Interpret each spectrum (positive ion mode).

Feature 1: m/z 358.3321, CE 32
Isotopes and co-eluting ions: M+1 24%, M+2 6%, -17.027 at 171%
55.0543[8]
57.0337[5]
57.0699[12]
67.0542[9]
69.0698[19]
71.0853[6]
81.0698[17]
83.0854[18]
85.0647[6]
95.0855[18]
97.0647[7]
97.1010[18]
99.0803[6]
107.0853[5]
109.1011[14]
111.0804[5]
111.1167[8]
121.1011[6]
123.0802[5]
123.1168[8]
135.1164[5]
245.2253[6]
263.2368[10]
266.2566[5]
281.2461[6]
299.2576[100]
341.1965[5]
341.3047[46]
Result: Ion formula C21H44NO3+; adduct and structure open. RT 394 s.
Assigned peaks: m/z 341.3047 C21H41O3+ (NH3 lost); m/z 299.2576 C18H35O3+ (C3H9N lost); m/z 281.2461 C18H33O2+ (C3H11NO lost); m/z 263.2368 C18H31O+ (C3H13NO2 lost); m/z 245.2253 C18H29+; m/z 135.1164 C10H15+; m/z 111.1167 C8H15+; m/z 111.0804 C7H11O+; m/z 109.1011 C8H13+; m/z 107.0853 C8H11+; m/z 99.0803 C6H11O+; m/z 97.1010 C7H13+; m/z 97.0647 C6H9O+; m/z 95.0855 C7H11+; m/z 85.0647 C5H9O+; m/z 83.0854 C6H11+; m/z 81.0698 C6H9+; m/z 71.0853 C5H11+; m/z 69.0698 C5H9+; m/z 67.0542 C5H7+; m/z 57.0699 C4H9+; m/z 57.0337 C3H5O+; m/z 55.0543 C4H7+

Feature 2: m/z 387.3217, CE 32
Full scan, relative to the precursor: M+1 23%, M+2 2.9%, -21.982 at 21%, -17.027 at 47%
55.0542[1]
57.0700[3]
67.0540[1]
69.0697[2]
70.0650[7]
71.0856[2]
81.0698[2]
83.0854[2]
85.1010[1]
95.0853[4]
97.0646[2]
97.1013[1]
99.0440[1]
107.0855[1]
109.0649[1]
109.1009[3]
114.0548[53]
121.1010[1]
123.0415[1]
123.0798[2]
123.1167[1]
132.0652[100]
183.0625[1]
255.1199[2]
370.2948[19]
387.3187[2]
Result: Likely formula C21H39NO4 ([M+NH4]+, ion C21H43N2O4+). RT 395 s.
Assigned peaks: m/z 387.3187 C21H43N2O4+ precursor; m/z 370.2948 C21H40NO4+ (NH3 lost); m/z 132.0652 C5H10NO3+; m/z 114.0548 C5H8NO2+; m/z 70.0650 C4H8N+

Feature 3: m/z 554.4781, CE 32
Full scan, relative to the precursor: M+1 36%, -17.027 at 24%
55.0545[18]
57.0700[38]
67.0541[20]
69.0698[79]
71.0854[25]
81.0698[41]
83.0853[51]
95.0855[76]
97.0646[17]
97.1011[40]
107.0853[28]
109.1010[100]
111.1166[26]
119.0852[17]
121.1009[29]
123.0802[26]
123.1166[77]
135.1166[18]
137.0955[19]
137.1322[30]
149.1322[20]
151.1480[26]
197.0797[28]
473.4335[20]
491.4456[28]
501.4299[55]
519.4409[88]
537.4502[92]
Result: Likely formula C33H60O5 ([M+NH4]+, ion C33H64NO5+). RT 396 s.
Possible structures for C33H60O5 [M+NH4]+ (probability): 21% CCCCCCCCCCC(O)C1CCC(C(O)CCCCCCCCCCCCC2=CC(C)OC2=O)O1; 4% CCCCCCCCCCCCC(O)C1CCC(C(O)CCCCCCCCCCC2=CC(C)OC2=O)O1 (in silico); 75% not listed
Assigned peaks: m/z 537.4502 C33H61O5+ (NH3 lost); m/z 519.4409 C33H59O4+ (H2O + NH3 lost); m/z 501.4299 C33H57O3+ (2 H2O + NH3 lost); m/z 491.4456 C32H59O3+ (CH5NO2 lost); m/z 473.4335 C32H57O2+ (CH7NO3 lost); m/z 197.0797 C10H13O4+; m/z 151.1480 C11H19+; m/z 149.1322 C11H17+; m/z 137.1322 C10H17+; m/z 137.0955 C9H13O+; m/z 135.1166 C10H15+; m/z 119.0852 C9H11+; m/z 111.1166 C8H15+; m/z 109.1010 C8H13+; m/z 107.0853 C8H11+; m/z 97.1011 C7H13+; m/z 97.0646 C6H9O+; m/z 95.0855 C7H11+; m/z 83.0853 C6H11+; m/z 81.0698 C6H9+; m/z 71.0854 C5H11+; m/z 69.0698 C5H9+; m/z 67.0541 C5H7+; m/z 57.0700 C4H9+; m/z 55.0545 C4H7+

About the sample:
Organism or sample type: Mus musculus
MS platform: Thermo Q Exactive HF hybrid Orbitrap
Run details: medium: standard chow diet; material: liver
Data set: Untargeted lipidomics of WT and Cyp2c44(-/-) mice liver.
